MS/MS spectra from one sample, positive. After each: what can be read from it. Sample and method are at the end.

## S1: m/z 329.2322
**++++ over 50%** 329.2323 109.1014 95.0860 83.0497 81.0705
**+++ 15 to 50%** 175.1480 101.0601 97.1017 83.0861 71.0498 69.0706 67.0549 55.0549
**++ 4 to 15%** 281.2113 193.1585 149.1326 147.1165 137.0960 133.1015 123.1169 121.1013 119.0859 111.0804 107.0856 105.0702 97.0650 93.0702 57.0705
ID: The ion is C18H33O5+. (p = 0.99). tR 3.8 min.
Peak assignments: 55.0549: C4H7+; 57.0705: C4H9+; 67.0549: C5H7+; 69.0706: C5H9+; 71.0498: C4H7O+; 81.0705: C6H9+; 83.0497: C5H7O+; 83.0861: C6H11+; 93.0702: C7H9+; 95.0860: C7H11+; 97.0650: C6H9O+; 97.1017: C7H13+; 101.0601: C5H9O2+; 105.0702: C8H9+; 107.0856: C8H11+; 109.1014: C8H13+; 111.0804: C7H11O+; 119.0859: C9H11+; 121.1013: C9H13+; 123.1169: C9H15+; 133.1015: C10H13+; 137.0960: C9H13O+; 147.1165: C11H15+; 149.1326: C11H17+; 175.1480: C13H19+; 193.1585: C13H21O+; 281.2113: C17H29O3+; 329.2323: precursor

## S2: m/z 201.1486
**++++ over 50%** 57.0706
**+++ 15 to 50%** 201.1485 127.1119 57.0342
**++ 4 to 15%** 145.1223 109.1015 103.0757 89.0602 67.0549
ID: The ion is C11H21O3+. (p = 1.00). tR 3.6 min.
Peak assignments: 57.0342: C3H5O+; 57.0706: C4H9+; 67.0549: C5H7+; 103.0757: C5H11O2+; 109.1015: C8H13+; 127.1119: C8H15O+; 145.1223: C8H17O2+; 201.1485: precursor

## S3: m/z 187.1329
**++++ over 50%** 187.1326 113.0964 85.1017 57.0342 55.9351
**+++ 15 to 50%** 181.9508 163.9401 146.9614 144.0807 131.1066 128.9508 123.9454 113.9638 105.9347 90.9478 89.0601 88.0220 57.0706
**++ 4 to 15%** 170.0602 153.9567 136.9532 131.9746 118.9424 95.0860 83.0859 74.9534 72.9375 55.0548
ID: The ion is C10H19O3+. (p = 0.92). tR 3.0 min.
Peak assignments: 55.0548: C4H7+; 57.0342: C3H5O+; 57.0706: C4H9+; 83.0859: C6H11+; 85.1017: C6H13+; 89.0601: C4H9O2+; 95.0860: C7H11+; 113.0964: C7H13O+; 131.1066: C7H15O2+; 187.1326: precursor
Structure candidates, most likely first: [(2R)-2,3-dihydroxypropyl] heptanoate, CCCCCCC(=O)OCC(O)CO as [M+H-H2O]+ (21%); oxiran-2-ylmethyl heptanoate, CCCCCCC(=O)OCC1CO1 as [M+H]+ (in silico) (4%); not listed (75%)

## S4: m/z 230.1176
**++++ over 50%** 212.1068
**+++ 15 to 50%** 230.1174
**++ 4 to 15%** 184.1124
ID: The ion is C14H16NO2+. (p = 0.99). tR 3.8 min.
Peak assignments: 184.1124: C13H14N+; 212.1068: C14H14NO+; 230.1174: precursor

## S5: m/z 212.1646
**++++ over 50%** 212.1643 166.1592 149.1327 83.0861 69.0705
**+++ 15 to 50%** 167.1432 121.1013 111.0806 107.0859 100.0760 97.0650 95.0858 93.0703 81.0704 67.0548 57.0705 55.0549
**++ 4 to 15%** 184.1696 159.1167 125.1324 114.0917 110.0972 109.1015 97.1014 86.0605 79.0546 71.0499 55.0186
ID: Level 3: related to the [M+H-H2O]+ ion of Dodecanedioic acid, O=C(O)CCCCCCCCCCC(=O)O, with +HN -O (-0.9840 Da). That gives C12H22NO2+. Likely change: O replaced by NH (such as acid to amide). The scaffold is a hypothesis. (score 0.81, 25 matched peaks). tR 3.3 min.
Peak assignments: 55.0549: C4H7+; 57.0705: C4H9+; 67.0548: C5H7+; 69.0705: C5H9+; 71.0499: C4H7O+; 79.0546: C6H7+; 81.0704: C6H9+; 83.0861: C6H11+; 93.0703: C7H9+; 95.0858: C7H11+; 97.0650: C6H9O+; 97.1014: C7H13+; 107.0859: C8H11+; 109.1015: C8H13+; 110.0972: C7H12N+; 111.0806: C7H11O+; 114.0917: C6H12NO+; 121.1013: C9H13+; 125.1324: C9H17+; 149.1327: C11H17+; 159.1167: C12H15+; 166.1592: C11H20N+; 167.1432: C11H19O+; 212.1643: precursor

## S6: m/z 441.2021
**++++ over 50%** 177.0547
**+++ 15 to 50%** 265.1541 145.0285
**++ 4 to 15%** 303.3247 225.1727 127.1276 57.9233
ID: Best structure, with high confidence: Diferuloyl putrescine, COc1cc(C=CC(=O)NCCCCNC(=O)C=Cc2ccc(O)c(OC)c2)ccc1O (C24H28N2O6, [M+H]+). (p = 0.92). tR 3.2 min.
Peak assignments: 145.0285: C9H5O2+; 177.0547: C10H9O3+ feruloyl acylium
Structure candidates for C24H28N2O6 [M+H]+, most likely first: Diferuloyl putrescine, COc1cc(C=CC(=O)NCCCCNC(=O)C=Cc2ccc(O)c(OC)c2)ccc1O (92%); not listed (8%)

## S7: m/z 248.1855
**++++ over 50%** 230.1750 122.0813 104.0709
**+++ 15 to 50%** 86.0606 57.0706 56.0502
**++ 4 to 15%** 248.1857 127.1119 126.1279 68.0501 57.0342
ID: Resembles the [M+H]+ spectrum of Thr-C8:0 (CCCCCCCC(=O)NC(C(=O)O)C(C)O, m/z 246.1700); the precursor differs by +H2. Likely C12H25NO4, observed as [M+H]+. The formula is firmer than the structure. tR 3.1 min.
Peak assignments: 56.0502: C3H6N+; 57.0706: C4H9+; 86.0606: C4H8NO+; 104.0709: C4H10NO2+; 122.0813: C4H12NO3+; 127.1119: C8H15O+; 230.1750: C12H24NO3+; 248.1857: precursor

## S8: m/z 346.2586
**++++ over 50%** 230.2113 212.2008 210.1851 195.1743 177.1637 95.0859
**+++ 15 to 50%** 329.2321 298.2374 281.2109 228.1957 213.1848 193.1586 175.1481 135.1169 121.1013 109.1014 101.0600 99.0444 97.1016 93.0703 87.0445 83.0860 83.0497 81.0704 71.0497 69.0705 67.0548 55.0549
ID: The ion is C18H36NO5+. (p = 0.93). tR 3.6 min.
Peak assignments: 55.0549: C4H7+; 67.0548: C5H7+; 69.0705: C5H9+; 71.0497: C4H7O+; 81.0704: C6H9+; 83.0497: C5H7O+; 83.0860: C6H11+; 87.0445: C4H7O2+; 93.0703: C7H9+; 95.0859: C7H11+; 97.1016: C7H13+; 99.0444: C5H7O2+; 101.0600: C5H9O2+; 109.1014: C8H13+; 121.1013: C9H13+; 135.1169: C10H15+; 175.1481: C13H19+; 177.1637: C13H21+; 195.1743: C13H23O+; 210.1851: C13H24NO+; 212.2008: C13H26NO+; 213.1848: C13H25O2+; 228.1957: C13H26NO2+; 230.2113: C13H28NO2+; 281.2109: C17H29O3+; 329.2321: C18H33O5+

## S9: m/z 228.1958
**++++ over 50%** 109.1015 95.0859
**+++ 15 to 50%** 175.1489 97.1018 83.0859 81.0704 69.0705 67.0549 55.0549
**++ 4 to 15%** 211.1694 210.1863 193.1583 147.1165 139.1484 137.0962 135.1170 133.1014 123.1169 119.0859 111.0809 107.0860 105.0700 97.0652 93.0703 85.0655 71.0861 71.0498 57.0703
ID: The ion is C13H26NO2+. Class: Fatty Acyls. (p = 1.00). tR 3.7 min.
Peak assignments: 55.0549: C4H7+; 57.0703: C4H9+; 67.0549: C5H7+; 69.0705: C5H9+; 71.0498: C4H7O+; 71.0861: C5H11+; 81.0704: C6H9+; 83.0859: C6H11+; 85.0655: C5H9O+; 93.0703: C7H9+; 95.0859: C7H11+; 97.0652: C6H9O+; 97.1018: C7H13+; 105.0700: C8H9+; 107.0860: C8H11+; 109.1015: C8H13+; 111.0809: C7H11O+; 119.0859: C9H11+; 123.1169: C9H15+; 133.1014: C10H13+; 135.1170: C10H15+; 139.1484: C10H19+; 147.1165: C11H15+; 175.1489: C13H19+; 193.1583: C13H21O+; 210.1863: C13H24NO+; 211.1694: C13H23O2+

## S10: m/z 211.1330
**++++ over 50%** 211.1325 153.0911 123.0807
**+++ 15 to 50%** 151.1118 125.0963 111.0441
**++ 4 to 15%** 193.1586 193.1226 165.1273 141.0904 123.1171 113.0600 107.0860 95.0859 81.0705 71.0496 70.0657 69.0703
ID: The ion is C12H19O3+. (p = 1.00). tR 3.2 min.
Peak assignments: 69.0703: C5H9+; 71.0496: C4H7O+; 81.0705: C6H9+; 95.0859: C7H11+; 107.0860: C8H11+; 111.0441: C6H7O2+; 113.0600: C6H9O2+; 123.0807: C8H11O+; 123.1171: C9H15+; 125.0963: C8H13O+; 141.0904: C8H13O2+; 151.1118: C10H15O+; 153.0911: C9H13O2+; 165.1273: C11H17O+; 193.1226: C12H17O2+; 211.1325: precursor

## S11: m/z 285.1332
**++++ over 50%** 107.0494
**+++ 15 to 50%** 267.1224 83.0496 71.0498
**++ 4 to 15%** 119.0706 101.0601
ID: Ion C14H21O6+, likely [M+H]+ of C14H20O6; structure open. (p = 1.00). tR 3.6 min.
Peak assignments: 71.0498: C4H7O+; 83.0496: C5H7O+; 101.0601: C5H9O2+; 107.0494: C7H7O+; 119.0706: C5H11O3+; 267.1224: C14H19O5+
Structure candidates for C14H20O6 [M+H]+, most likely first: O=C(CCc1ccc(O)cc1)OCC(CO)(CO)CO (in silico) (18%); not listed (82%)

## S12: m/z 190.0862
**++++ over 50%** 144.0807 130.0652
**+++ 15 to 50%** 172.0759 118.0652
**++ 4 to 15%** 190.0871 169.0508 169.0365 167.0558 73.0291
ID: Ion C11H12NO2+, likely [M+H]+ of C11H11NO2; structure open. (p = 0.90). tR 3.5 min.
Peak assignments: 73.0291: C3H5O2+; 118.0652: C8H8N+; 130.0652: C9H8N+; 144.0807: C10H10N+; 172.0759: C11H10NO+; 190.0871: precursor
Structure candidates for C11H11NO2 [M+H]+, most likely first: 2-hydroxy-3-(1H-indol-3-yl)propanal, O=CC(O)Cc1c[nH]c2ccccc12 (25%); 2-hydroxy-3-(1H-indol-2-yl)propanal, O=CC(O)Cc1cc2ccccc2[nH]1 (5%); not listed (70%)

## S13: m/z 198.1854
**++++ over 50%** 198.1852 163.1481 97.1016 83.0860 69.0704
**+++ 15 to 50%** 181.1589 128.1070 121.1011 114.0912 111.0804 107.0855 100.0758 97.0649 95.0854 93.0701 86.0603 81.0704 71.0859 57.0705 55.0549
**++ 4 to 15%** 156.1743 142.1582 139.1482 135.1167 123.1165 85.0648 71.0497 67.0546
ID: The ion is C12H24NO+. Class: Fatty Acyls. (p = 1.00). tR 3.3 min.
Peak assignments: 55.0549: C4H7+; 57.0705: C4H9+; 67.0546: C5H7+; 69.0704: C5H9+; 71.0497: C4H7O+; 71.0859: C5H11+; 81.0704: C6H9+; 83.0860: C6H11+; 85.0648: C5H9O+; 86.0603: C4H8NO+; 93.0701: C7H9+; 95.0854: C7H11+; 97.0649: C6H9O+; 97.1016: C7H13+; 100.0758: C5H10NO+; 107.0855: C8H11+; 111.0804: C7H11O+; 114.0912: C6H12NO+; 121.1011: C9H13+; 123.1165: C9H15+; 128.1070: C7H14NO+; 135.1167: C10H15+; 139.1482: C10H19+; 156.1743: C10H22N+; 163.1481: C12H19+; 181.1589: C12H21O+; 198.1852: precursor

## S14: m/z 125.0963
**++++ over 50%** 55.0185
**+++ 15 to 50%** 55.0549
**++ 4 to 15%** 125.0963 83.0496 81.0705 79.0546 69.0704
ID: The ion is C8H13O+. May be an in-source fragment. (p = 1.00). tR 3.5 min.
Peak assignments: 55.0185: C3H3O+; 55.0549: C4H7+; 69.0704: C5H9+; 79.0546: C6H7+; 81.0705: C6H9+; 83.0496: C5H7O+; 125.0963: precursor

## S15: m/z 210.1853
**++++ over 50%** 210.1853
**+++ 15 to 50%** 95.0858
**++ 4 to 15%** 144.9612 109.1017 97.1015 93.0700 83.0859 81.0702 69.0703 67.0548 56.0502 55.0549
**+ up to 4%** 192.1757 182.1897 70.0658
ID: The ion is C13H24NO+. (p = 0.99). tR 3.6 min.
Peak assignments: 55.0549: C4H7+; 56.0502: C3H6N+; 67.0548: C5H7+; 69.0703: C5H9+; 70.0658: C4H8N+; 81.0702: C6H9+; 83.0859: C6H11+; 93.0700: C7H9+; 95.0858: C7H11+; 97.1015: C7H13+; 109.1017: C8H13+; 192.1757: C13H22N+; 210.1853: precursor

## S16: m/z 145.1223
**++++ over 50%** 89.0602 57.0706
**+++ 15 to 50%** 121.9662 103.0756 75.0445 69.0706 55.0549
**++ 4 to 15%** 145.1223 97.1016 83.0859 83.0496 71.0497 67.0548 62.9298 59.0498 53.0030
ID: The ion is C8H17O2+. (p = 1.00). tR 3.7 min.
Peak assignments: 55.0549: C4H7+; 57.0706: C4H9+; 59.0498: C3H7O+; 67.0548: C5H7+; 69.0706: C5H9+; 71.0497: C4H7O+; 75.0445: C3H7O2+; 83.0496: C5H7O+; 83.0859: C6H11+; 97.1016: C7H13+; 103.0756: C5H11O2+; 145.1223: precursor

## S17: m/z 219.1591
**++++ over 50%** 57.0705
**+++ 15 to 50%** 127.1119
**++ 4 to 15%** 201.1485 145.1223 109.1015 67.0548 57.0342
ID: C11H22O4, seen as [M+H]+: MG 8:0. tR 3.6 min.
Peak assignments: 57.0342: C3H5O+; 57.0705: C4H9+; 67.0548: C5H7+; 109.1015: C8H13+; 127.1119: C8H15O+; 145.1223: C8H17O2+; 201.1485: C11H21O3+

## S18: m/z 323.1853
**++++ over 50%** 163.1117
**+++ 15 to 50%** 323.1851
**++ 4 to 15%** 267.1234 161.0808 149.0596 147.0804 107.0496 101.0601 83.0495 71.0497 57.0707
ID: Ion formula probably C18H27O5+. (p = 0.60). tR 3.5 min.
Peak assignments: 57.0707: C4H9+; 71.0497: C4H7O+; 83.0495: C5H7O+; 101.0601: C5H9O2+; 107.0496: C7H7O+; 147.0804: C10H11O+; 149.0596: C9H9O2+; 161.0808: C7H13O4+; 163.1117: C11H15O+; 267.1234: C14H19O5+; 323.1851: precursor
Structure candidates for C18H26O5 [M+H]+, most likely first: CC(C)(C)c1cc(CCC(=O)OCC2(CO)COC2)ccc1O (in silico) (14%); not listed (86%)

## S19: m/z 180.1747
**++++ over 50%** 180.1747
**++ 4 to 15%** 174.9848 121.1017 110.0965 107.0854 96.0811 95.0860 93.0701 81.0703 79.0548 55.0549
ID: The ion is C12H22N+. May be an in-source fragment. (p = 1.00). tR 3.7 min.
Peak assignments: 55.0549: C4H7+; 79.0548: C6H7+; 81.0703: C6H9+; 93.0701: C7H9+; 95.0860: C7H11+; 96.0811: C6H10N+; 107.0854: C8H11+; 110.0965: C7H12N+; 121.1017: C9H13+; 180.1747: precursor

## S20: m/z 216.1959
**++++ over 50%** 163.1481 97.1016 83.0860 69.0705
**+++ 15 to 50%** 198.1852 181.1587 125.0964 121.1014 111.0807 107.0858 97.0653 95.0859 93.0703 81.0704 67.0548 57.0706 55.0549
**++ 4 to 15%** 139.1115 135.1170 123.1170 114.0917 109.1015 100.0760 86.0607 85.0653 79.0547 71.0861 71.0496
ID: The ion is C12H26NO2+. (p = 1.00). tR 3.3 min.
Peak assignments: 55.0549: C4H7+; 57.0706: C4H9+; 67.0548: C5H7+; 69.0705: C5H9+; 71.0496: C4H7O+; 71.0861: C5H11+; 79.0547: C6H7+; 81.0704: C6H9+; 83.0860: C6H11+; 85.0653: C5H9O+; 86.0607: C4H8NO+; 93.0703: C7H9+; 95.0859: C7H11+; 97.0653: C6H9O+; 97.1016: C7H13+; 100.0760: C5H10NO+; 107.0858: C8H11+; 109.1015: C8H13+; 111.0807: C7H11O+; 114.0917: C6H12NO+; 121.1014: C9H13+; 123.1170: C9H15+; 135.1170: C10H15+; 139.1115: C9H15O+; 163.1481: C12H19+; 181.1587: C12H21O+; 198.1852: C12H24NO+

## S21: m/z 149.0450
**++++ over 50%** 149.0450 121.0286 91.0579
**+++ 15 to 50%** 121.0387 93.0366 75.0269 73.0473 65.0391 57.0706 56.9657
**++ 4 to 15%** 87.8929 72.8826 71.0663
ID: Unassigned. tR 3.8 min.

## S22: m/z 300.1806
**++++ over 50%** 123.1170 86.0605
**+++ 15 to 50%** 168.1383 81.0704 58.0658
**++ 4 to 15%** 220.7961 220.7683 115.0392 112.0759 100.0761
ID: The ion is C15H26NO5+. (p = 1.00). tR 3.5 min.
Peak assignments: 58.0658: C3H8N+; 81.0704: C6H9+; 86.0605: C4H8NO+; 100.0761: C5H10NO+; 112.0759: C6H10NO+; 115.0392: C5H7O3+; 123.1170: C9H15+; 168.1383: C10H18NO+

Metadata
Source: Escherichia coli
Instrument: Q Exactive HF
Preparation in this study: Cell extract incubated 2 h with E. coli CutA, precipitated/extracted with ethyl acetate, dried, resuspended in 50% MeOH; LC-MS on Q Exactive HF.
Material: cell extract
Genotype: wild type
Strain: BW25113
Extract: ethyl acetate, resuspended in 50% methanol
Treatment: incubated with E. coli CutA
Study: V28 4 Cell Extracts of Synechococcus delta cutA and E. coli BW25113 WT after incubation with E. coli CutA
